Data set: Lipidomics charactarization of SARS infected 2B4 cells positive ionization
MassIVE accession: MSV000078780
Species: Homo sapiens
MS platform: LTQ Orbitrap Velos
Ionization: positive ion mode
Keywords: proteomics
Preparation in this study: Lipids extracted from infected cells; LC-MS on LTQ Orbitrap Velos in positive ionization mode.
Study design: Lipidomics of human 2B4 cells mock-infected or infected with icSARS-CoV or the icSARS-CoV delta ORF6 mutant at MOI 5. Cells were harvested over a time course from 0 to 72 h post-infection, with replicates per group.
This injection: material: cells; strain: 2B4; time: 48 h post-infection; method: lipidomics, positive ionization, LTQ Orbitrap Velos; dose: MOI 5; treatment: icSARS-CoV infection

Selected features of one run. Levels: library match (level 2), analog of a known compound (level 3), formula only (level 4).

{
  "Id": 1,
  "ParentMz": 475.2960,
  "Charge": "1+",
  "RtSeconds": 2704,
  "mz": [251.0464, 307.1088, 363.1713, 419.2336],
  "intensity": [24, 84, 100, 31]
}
Likely formula C28H43O4P ([M+H]+, ion C28H44O4P+).
Candidates for C28H43O4P [M+H]+, with the chance of each: bis(2,4-ditert-butylphenyl) hydrogen phosphate, CC(C)(C)c1ccc(OP(=O)(O)Oc2ccc(C(C)(C)C)cc2C(C)(C)C)c(C(C)(C)C)c1 0.36 | not listed 0.64
Peak assignments: 251.0464 C12H12O4P+ | 307.1088 C16H20O4P+ | 363.1713 C20H28O4P+ | 419.2336 C24H36O4P+ (C4H8 lost)

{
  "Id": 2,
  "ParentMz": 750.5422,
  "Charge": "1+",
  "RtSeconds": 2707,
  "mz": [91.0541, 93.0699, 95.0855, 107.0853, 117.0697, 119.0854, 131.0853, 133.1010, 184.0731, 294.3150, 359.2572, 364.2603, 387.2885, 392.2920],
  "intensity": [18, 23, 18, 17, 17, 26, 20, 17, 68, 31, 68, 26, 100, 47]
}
Ion formula C43H77NO7P+; adduct and structure open.
Peak assignments: 91.0541 C7H7+ | 93.0699 C7H9+ | 95.0855 C7H11+ | 107.0853 C8H11+ | 117.0697 C9H9+ | 119.0854 C9H11+ | 131.0853 C10H11+ | 133.1010 C10H13+ | 184.0731 C5H15NO4P+ | 294.3150 C20H40N+ | 359.2572 C23H35O3+ | 364.2603 C18H39NO4P+ | 387.2885 C25H39O3+ | 392.2920 C20H43NO4P+

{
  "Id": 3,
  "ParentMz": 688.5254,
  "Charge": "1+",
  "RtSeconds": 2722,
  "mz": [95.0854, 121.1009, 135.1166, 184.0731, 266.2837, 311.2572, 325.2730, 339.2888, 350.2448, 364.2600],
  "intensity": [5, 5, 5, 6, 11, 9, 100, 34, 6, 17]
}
Likely formula C38H74NO7P ([M+H]+, ion C38H75NO7P+).
Peak assignments: 95.0854 C7H11+ | 121.1009 C9H13+ | 135.1166 C10H15+ | 184.0731 C5H15NO4P+ | 266.2837 C18H36N+ | 311.2572 C19H35O3+ | 325.2730 C20H37O3+ | 339.2888 C21H39O3+ | 350.2448 C17H37NO4P+ | 364.2600 C18H39NO4P+

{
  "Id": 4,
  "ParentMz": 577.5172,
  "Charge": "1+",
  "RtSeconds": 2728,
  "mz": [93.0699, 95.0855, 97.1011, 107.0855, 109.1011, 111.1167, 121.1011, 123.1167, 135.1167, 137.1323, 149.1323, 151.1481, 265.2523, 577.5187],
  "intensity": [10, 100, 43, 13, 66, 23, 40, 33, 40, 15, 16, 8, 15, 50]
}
Ion formula C37H69O4+; adduct and structure open.
Peak assignments: 93.0699 C7H9+ | 95.0855 C7H11+ | 97.1011 C7H13+ | 107.0855 C8H11+ | 109.1011 C8H13+ | 111.1167 C8H15+ | 121.1011 C9H13+ | 123.1167 C9H15+ | 135.1167 C10H15+ | 137.1323 C10H17+ | 149.1323 C11H17+ | 151.1481 C11H19+ | 265.2523 C18H33O+ | 577.5187 C37H69O4+ (precursor)

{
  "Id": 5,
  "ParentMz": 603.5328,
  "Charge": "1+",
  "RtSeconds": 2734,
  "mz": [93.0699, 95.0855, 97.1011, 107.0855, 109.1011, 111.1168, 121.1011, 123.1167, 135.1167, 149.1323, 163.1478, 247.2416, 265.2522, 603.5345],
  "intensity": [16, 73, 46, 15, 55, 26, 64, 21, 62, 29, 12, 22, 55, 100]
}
Likely formula C39H72O5 ([M+H-H2O]+, ion C39H71O4+). Likely class: Glycerolipids.
Peak assignments: 93.0699 C7H9+ | 95.0855 C7H11+ | 97.1011 C7H13+ | 107.0855 C8H11+ | 109.1011 C8H13+ | 111.1168 C8H15+ | 121.1011 C9H13+ | 123.1167 C9H15+ | 135.1167 C10H15+ | 149.1323 C11H17+ | 163.1478 C12H19+ | 247.2416 C18H31+ | 265.2522 C18H33O+ | 603.5345 C39H71O4+ (precursor)

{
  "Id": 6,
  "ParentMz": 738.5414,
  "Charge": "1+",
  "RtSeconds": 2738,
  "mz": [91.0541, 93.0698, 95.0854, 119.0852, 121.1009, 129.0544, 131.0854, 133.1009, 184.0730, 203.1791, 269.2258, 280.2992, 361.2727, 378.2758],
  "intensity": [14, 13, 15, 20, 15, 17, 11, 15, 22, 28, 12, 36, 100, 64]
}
Ion formula C42H77NO7P+; adduct and structure open.
Peak assignments: 91.0541 C7H7+ | 93.0698 C7H9+ | 95.0854 C7H11+ | 119.0852 C9H11+ | 121.1009 C9H13+ | 129.0544 C6H9O3+ | 131.0854 C10H11+ | 133.1009 C10H13+ | 184.0730 C5H15NO4P+ | 203.1791 C15H23+ | 269.2258 C20H29+ | 280.2992 C19H38N+ | 361.2727 C23H37O3+ | 378.2758 C19H41NO4P+

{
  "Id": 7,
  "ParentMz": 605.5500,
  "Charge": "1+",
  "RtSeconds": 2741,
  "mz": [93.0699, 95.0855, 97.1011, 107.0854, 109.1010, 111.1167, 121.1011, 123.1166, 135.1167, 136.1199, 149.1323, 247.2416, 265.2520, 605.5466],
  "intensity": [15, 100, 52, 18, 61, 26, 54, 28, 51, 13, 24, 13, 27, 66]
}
Ion formula C39H73O4+; adduct and structure open.
Peak assignments: 93.0699 C7H9+ | 95.0855 C7H11+ | 97.1011 C7H13+ | 107.0854 C8H11+ | 109.1010 C8H13+ | 111.1167 C8H15+ | 121.1011 C9H13+ | 123.1166 C9H15+ | 135.1167 C10H15+ | 149.1323 C11H17+ | 247.2416 C18H31+ | 265.2520 C18H33O+ | 605.5466 C39H73O4+ (precursor)

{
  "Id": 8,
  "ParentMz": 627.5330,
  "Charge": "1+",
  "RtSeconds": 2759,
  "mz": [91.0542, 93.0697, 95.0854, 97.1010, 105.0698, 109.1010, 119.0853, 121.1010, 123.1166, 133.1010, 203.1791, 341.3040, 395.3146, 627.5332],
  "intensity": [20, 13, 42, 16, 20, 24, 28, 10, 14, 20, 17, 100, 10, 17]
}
Likely formula C41H72O5 ([M+H-H2O]+, ion C41H71O4+). Likely class: Glycerolipids.
Peak assignments: 91.0542 C7H7+ | 93.0697 C7H9+ | 95.0854 C7H11+ | 97.1010 C7H13+ | 105.0698 C8H9+ | 109.1010 C8H13+ | 119.0853 C9H11+ | 121.1010 C9H13+ | 123.1166 C9H15+ | 133.1010 C10H13+ | 203.1791 C15H23+ | 341.3040 C21H41O3+ | 395.3146 C24H43O4+ | 627.5332 C41H71O4+ (precursor)

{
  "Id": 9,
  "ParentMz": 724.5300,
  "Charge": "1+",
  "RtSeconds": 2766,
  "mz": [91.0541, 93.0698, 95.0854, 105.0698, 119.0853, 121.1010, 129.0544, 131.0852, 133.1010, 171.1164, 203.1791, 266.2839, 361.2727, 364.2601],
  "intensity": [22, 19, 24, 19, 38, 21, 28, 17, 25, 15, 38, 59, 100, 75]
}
Ion formula C41H75NO7P+; adduct and structure open.
Peak assignments: 91.0541 C7H7+ | 93.0698 C7H9+ | 95.0854 C7H11+ | 105.0698 C8H9+ | 119.0853 C9H11+ | 121.1010 C9H13+ | 129.0544 C6H9O3+ | 131.0852 C10H11+ | 133.1010 C10H13+ | 171.1164 C13H15+ | 203.1791 C15H23+ | 266.2839 C18H36N+ | 361.2727 C23H37O3+ | 364.2601 C18H39NO4P+

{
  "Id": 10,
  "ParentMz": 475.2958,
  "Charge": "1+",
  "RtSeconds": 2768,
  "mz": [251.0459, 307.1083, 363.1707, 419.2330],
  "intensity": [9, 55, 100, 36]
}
Likely formula C28H43O4P ([M+H]+, ion C28H44O4P+).
Candidates for C28H43O4P [M+H]+, with the chance of each: bis(2,4-ditert-butylphenyl) hydrogen phosphate, CC(C)(C)c1ccc(OP(=O)(O)Oc2ccc(C(C)(C)C)cc2C(C)(C)C)c(C(C)(C)C)c1 0.36 | not listed 0.64
Peak assignments: 251.0459 C12H12O4P+ | 307.1083 C16H20O4P+ | 363.1707 C20H28O4P+ | 419.2330 C24H36O4P+ (C4H8 lost)

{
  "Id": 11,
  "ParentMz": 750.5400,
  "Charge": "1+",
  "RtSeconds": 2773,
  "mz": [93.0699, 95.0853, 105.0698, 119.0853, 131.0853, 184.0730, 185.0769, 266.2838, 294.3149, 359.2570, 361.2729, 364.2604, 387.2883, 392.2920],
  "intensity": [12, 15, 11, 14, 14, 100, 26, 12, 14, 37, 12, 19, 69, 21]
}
Ion formula C43H77NO7P+; adduct and structure open.
Peak assignments: 93.0699 C7H9+ | 95.0853 C7H11+ | 105.0698 C8H9+ | 119.0853 C9H11+ | 131.0853 C10H11+ | 184.0730 C5H15NO4P+ | 266.2838 C18H36N+ | 294.3149 C20H40N+ | 359.2570 C23H35O3+ | 361.2729 C23H37O3+ | 364.2604 C18H39NO4P+ | 387.2883 C25H39O3+ | 392.2920 C20H43NO4P+

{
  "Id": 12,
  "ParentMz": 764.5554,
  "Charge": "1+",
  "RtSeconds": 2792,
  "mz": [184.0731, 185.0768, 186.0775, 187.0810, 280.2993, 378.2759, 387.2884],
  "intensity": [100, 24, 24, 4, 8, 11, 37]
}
Level 3: PC O-36:6 | C44H78NO7P | [M+H]+. Sum composition; the individual chains are not resolved.
Peak assignments: 184.0731 C5H15NO4P+ | 280.2993 C19H38N+ | 378.2759 C19H41NO4P+ | 387.2884 C25H39O3+

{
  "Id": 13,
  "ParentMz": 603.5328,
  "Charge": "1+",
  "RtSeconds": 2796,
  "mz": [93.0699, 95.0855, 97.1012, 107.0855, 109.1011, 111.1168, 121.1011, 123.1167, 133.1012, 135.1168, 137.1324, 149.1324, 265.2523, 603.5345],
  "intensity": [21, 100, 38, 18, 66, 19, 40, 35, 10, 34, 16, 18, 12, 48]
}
Likely formula C39H72O5 ([M+H-H2O]+, ion C39H71O4+).
Peak assignments: 93.0699 C7H9+ | 95.0855 C7H11+ | 97.1012 C7H13+ | 107.0855 C8H11+ | 109.1011 C8H13+ | 111.1168 C8H15+ | 121.1011 C9H13+ | 123.1167 C9H15+ | 133.1012 C10H13+ | 135.1168 C10H15+ | 137.1324 C10H17+ | 149.1324 C11H17+ | 265.2523 C18H33O+ | 603.5345 C39H71O4+ (precursor)

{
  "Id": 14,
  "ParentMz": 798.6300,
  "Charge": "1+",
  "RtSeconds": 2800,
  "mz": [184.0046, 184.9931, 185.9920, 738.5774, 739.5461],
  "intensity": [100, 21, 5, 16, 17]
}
Not annotated.

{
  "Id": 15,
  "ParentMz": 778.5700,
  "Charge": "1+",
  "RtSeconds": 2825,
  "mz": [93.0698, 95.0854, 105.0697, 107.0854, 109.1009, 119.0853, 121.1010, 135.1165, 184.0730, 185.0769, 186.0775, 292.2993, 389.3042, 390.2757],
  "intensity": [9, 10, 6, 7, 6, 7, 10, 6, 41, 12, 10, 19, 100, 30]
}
Ion formula C45H81NO7P+; adduct and structure open.
Peak assignments: 93.0698 C7H9+ | 95.0854 C7H11+ | 105.0697 C8H9+ | 107.0854 C8H11+ | 109.1009 C8H13+ | 119.0853 C9H11+ | 121.1010 C9H13+ | 135.1165 C10H15+ | 184.0730 C5H15NO4P+ | 292.2993 C20H38N+ | 389.3042 C25H41O3+ | 390.2757 C20H41NO4P+

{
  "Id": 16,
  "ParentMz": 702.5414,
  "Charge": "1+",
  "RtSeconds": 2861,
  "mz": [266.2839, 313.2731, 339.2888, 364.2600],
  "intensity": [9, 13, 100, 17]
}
Likely formula C39H76NO7P ([M+H]+, ion C39H77NO7P+). Likely class: Glycerophospholipids.
Peak assignments: 266.2839 C18H36N+ | 313.2731 C19H37O3+ | 339.2888 C21H39O3+ | 364.2600 C18H39NO4P+

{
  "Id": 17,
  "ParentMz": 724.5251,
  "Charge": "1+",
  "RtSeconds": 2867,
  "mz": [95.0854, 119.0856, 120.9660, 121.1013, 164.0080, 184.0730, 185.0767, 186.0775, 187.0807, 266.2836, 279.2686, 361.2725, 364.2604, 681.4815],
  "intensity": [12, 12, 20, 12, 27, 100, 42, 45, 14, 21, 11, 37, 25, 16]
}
Ion formula C41H75NO7P+; adduct and structure open.
Peak assignments: 95.0854 C7H11+ | 119.0856 C9H11+ | 121.1013 C9H13+ | 184.0730 C5H15NO4P+ | 266.2836 C18H36N+ | 279.2686 C19H35O+ | 361.2725 C23H37O3+ | 364.2604 C18H39NO4P+ | 681.4815 C39H70O7P+ (C2H5N lost)

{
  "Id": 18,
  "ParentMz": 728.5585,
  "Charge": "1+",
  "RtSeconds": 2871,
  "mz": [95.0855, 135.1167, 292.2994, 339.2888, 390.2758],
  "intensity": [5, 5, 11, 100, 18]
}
Likely formula C41H78NO7P ([M+H]+, ion C41H79NO7P+).
Peak assignments: 95.0855 C7H11+ | 135.1167 C10H15+ | 292.2994 C20H38N+ | 339.2888 C21H39O3+ | 390.2758 C20H41NO4P+

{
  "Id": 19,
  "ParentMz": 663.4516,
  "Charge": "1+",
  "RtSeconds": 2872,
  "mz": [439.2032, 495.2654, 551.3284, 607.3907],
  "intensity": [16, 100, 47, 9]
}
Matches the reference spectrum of Tris(2,4-di-tert-butylphenyl)phosphate. Formula C42H63O4P, ion [M+H]+, structure CC(C)(C)c1ccc(OP(=O)(Oc2ccc(C(C)(C)C)cc2C(C)(C)C)Oc2ccc(C(C)(C)C)cc2C(C)(C)C)c(C(C)(C)C)c1. No standard was run, so an isomer is possible.
Peak assignments: 439.2032 C26H32O4P+ | 495.2654 C30H40O4P+ | 551.3284 C34H48O4P+ | 607.3907 C38H56O4P+ (C4H8 lost)

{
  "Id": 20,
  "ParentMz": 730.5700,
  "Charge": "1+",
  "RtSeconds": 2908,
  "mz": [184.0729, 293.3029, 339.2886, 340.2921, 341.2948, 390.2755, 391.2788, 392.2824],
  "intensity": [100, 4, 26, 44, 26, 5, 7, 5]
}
The ion is best explained as C41H81NO7P+.
Peak assignments: 184.0729 C5H15NO4P+ | 339.2886 C21H39O3+ | 390.2755 C20H41NO4P+

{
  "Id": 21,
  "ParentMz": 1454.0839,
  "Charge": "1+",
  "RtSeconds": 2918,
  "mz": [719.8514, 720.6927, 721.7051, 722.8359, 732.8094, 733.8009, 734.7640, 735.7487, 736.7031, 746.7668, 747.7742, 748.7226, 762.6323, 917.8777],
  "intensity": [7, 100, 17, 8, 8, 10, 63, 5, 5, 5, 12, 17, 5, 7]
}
Unassigned.

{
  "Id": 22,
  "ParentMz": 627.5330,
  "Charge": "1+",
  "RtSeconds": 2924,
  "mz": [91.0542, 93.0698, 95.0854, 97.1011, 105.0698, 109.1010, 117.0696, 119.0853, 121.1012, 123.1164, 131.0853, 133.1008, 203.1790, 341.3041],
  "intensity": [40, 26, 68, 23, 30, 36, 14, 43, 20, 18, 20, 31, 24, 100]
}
Likely formula C41H72O5 ([M+H-H2O]+, ion C41H71O4+). Likely class: Glycerolipids.
Peak assignments: 91.0542 C7H7+ | 93.0698 C7H9+ | 95.0854 C7H11+ | 97.1011 C7H13+ | 105.0698 C8H9+ | 109.1010 C8H13+ | 117.0696 C9H9+ | 119.0853 C9H11+ | 121.1012 C9H13+ | 123.1164 C9H15+ | 131.0853 C10H11+ | 133.1008 C10H13+ | 203.1790 C15H23+ | 341.3041 C21H41O3+

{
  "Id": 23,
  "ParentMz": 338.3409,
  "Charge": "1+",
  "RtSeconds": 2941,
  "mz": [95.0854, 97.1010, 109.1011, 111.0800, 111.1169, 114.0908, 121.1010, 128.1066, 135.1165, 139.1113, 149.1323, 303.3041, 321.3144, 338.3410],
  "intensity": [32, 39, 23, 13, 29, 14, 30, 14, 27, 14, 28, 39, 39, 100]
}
Level 3: C22H43NO | [M+H]+ | FA 22:1 amide or isomer.
Peak assignments: 95.0854 C7H11+ | 97.1010 C7H13+ | 109.1011 C8H13+ | 111.1169 C8H15+ | 114.0908 C6H12NO+ | 121.1010 C9H13+ | 128.1066 C7H14NO+ | 135.1165 C10H15+ | 139.1113 C9H15O+ | 149.1323 C11H17+ | 303.3041 C22H39+ (H2O + NH3 lost) | 321.3144 C22H41O+ (NH3 lost) | 338.3410 C22H44NO+ (precursor)

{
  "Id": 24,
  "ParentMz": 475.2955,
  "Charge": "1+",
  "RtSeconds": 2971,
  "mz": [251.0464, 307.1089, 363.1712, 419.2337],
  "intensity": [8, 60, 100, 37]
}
Likely formula C28H43O4P ([M+H]+, ion C28H44O4P+). Likely class: Organic phosphoric acids and derivatives.
Candidates for C28H43O4P [M+H]+, with the chance of each: bis(2,4-ditert-butylphenyl) hydrogen phosphate, CC(C)(C)c1ccc(OP(=O)(O)Oc2ccc(C(C)(C)C)cc2C(C)(C)C)c(C(C)(C)C)c1 0.36 | not listed 0.64
Peak assignments: 251.0464 C12H12O4P+ | 307.1089 C16H20O4P+ | 363.1712 C20H28O4P+ | 419.2337 C24H36O4P+ (C4H8 lost)

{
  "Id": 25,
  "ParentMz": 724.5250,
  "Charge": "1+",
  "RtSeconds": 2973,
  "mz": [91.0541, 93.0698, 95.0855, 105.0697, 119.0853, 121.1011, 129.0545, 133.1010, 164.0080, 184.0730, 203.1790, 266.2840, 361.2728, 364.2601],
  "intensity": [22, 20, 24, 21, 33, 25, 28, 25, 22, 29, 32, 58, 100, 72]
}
Ion formula C41H75NO7P+; adduct and structure open.
Peak assignments: 91.0541 C7H7+ | 93.0698 C7H9+ | 95.0855 C7H11+ | 105.0697 C8H9+ | 119.0853 C9H11+ | 121.1011 C9H13+ | 129.0545 C6H9O3+ | 133.1010 C10H13+ | 184.0730 C5H15NO4P+ | 203.1790 C15H23+ | 266.2840 C18H36N+ | 361.2728 C23H37O3+ | 364.2601 C18H39NO4P+

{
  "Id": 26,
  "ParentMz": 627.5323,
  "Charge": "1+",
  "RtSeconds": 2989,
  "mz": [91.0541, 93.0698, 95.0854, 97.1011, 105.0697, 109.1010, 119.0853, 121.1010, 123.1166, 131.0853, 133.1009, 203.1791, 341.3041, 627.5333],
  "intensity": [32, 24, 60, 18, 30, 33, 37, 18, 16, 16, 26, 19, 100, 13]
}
Likely formula C41H72O5 ([M+H-H2O]+, ion C41H71O4+).
Peak assignments: 91.0541 C7H7+ | 93.0698 C7H9+ | 95.0854 C7H11+ | 97.1011 C7H13+ | 105.0697 C8H9+ | 109.1010 C8H13+ | 119.0853 C9H11+ | 121.1010 C9H13+ | 123.1166 C9H15+ | 131.0853 C10H11+ | 133.1009 C10H13+ | 203.1791 C15H23+ | 341.3041 C21H41O3+ | 627.5333 C41H71O4+ (precursor)

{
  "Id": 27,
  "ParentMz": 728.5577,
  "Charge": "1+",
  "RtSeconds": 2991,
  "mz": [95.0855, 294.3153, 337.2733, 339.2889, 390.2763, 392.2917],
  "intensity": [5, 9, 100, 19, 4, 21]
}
Ion formula C41H79NO7P+; adduct and structure open.
Peak assignments: 95.0855 C7H11+ | 294.3153 C20H40N+ | 337.2733 C21H37O3+ | 339.2889 C21H39O3+ | 390.2763 C20H41NO4P+ | 392.2917 C20H43NO4P+

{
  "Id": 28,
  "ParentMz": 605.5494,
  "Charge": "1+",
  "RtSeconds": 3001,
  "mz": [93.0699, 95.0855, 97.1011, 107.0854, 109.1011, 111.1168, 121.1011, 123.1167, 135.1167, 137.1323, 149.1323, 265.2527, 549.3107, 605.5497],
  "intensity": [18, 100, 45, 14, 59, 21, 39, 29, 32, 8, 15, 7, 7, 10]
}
Ion formula C39H73O4+; adduct and structure open.
Peak assignments: 93.0699 C7H9+ | 95.0855 C7H11+ | 97.1011 C7H13+ | 107.0854 C8H11+ | 109.1011 C8H13+ | 111.1168 C8H15+ | 121.1011 C9H13+ | 123.1167 C9H15+ | 135.1167 C10H15+ | 137.1323 C10H17+ | 149.1323 C11H17+ | 265.2527 C18H33O+ | 605.5497 C39H73O4+ (precursor)

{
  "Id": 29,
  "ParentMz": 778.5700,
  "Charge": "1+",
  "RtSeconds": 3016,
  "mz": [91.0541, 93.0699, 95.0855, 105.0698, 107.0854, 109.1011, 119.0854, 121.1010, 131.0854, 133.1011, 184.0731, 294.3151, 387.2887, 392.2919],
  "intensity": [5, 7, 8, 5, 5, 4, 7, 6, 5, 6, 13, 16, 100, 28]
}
Ion formula C45H81NO7P+; adduct and structure open.
Peak assignments: 91.0541 C7H7+ | 93.0699 C7H9+ | 95.0855 C7H11+ | 105.0698 C8H9+ | 107.0854 C8H11+ | 109.1011 C8H13+ | 119.0854 C9H11+ | 121.1010 C9H13+ | 131.0854 C10H11+ | 133.1011 C10H13+ | 184.0731 C5H15NO4P+ | 294.3151 C20H40N+ | 387.2887 C25H39O3+ | 392.2919 C20H43NO4P+

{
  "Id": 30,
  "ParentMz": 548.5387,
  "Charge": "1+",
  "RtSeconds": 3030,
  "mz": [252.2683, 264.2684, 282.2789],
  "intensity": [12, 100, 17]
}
ceramide; Cer 18:1;O2/18:0; C36H71NO3; [M+H-H2O]+.
Peak assignments: 252.2683 C17H34N+ | 264.2684 C18H34N+ | 282.2789 C18H36NO+

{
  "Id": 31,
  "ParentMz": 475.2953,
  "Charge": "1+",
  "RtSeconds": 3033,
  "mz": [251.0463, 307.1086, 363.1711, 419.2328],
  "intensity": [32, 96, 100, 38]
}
Likely formula C28H43O4P ([M+H]+, ion C28H44O4P+).
Candidates for C28H43O4P [M+H]+, with the chance of each: bis(2,4-ditert-butylphenyl) hydrogen phosphate, CC(C)(C)c1ccc(OP(=O)(O)Oc2ccc(C(C)(C)C)cc2C(C)(C)C)c(C(C)(C)C)c1 0.36 | not listed 0.64
Peak assignments: 251.0463 C12H12O4P+ | 307.1086 C16H20O4P+ | 363.1711 C20H28O4P+ | 419.2328 C24H36O4P+ (C4H8 lost)

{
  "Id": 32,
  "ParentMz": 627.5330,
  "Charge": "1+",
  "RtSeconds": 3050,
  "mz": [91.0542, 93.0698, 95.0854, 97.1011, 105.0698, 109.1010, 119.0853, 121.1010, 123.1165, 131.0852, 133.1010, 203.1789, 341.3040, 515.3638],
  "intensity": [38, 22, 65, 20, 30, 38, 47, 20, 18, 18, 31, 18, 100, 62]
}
Likely formula C41H72O5 ([M+H-H2O]+, ion C41H71O4+).
Peak assignments: 91.0542 C7H7+ | 93.0698 C7H9+ | 95.0854 C7H11+ | 97.1011 C7H13+ | 105.0698 C8H9+ | 109.1010 C8H13+ | 119.0853 C9H11+ | 121.1010 C9H13+ | 123.1165 C9H15+ | 131.0852 C10H11+ | 133.1010 C10H13+ | 203.1789 C15H23+ | 341.3040 C21H41O3+

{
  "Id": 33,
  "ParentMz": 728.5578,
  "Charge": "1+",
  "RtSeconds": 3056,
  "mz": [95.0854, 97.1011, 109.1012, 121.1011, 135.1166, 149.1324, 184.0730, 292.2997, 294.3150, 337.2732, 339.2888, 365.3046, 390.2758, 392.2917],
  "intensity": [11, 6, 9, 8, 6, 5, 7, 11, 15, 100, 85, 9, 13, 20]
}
Likely formula C41H78NO7P ([M+H]+, ion C41H79NO7P+). Likely class: Glycerophospholipids.
Peak assignments: 95.0854 C7H11+ | 97.1011 C7H13+ | 109.1012 C8H13+ | 121.1011 C9H13+ | 135.1166 C10H15+ | 149.1324 C11H17+ | 184.0730 C5H15NO4P+ | 292.2997 C20H38N+ | 294.3150 C20H40N+ | 337.2732 C21H37O3+ | 339.2888 C21H39O3+ | 365.3046 C23H41O3+ | 390.2758 C20H41NO4P+ | 392.2917 C20H43NO4P+
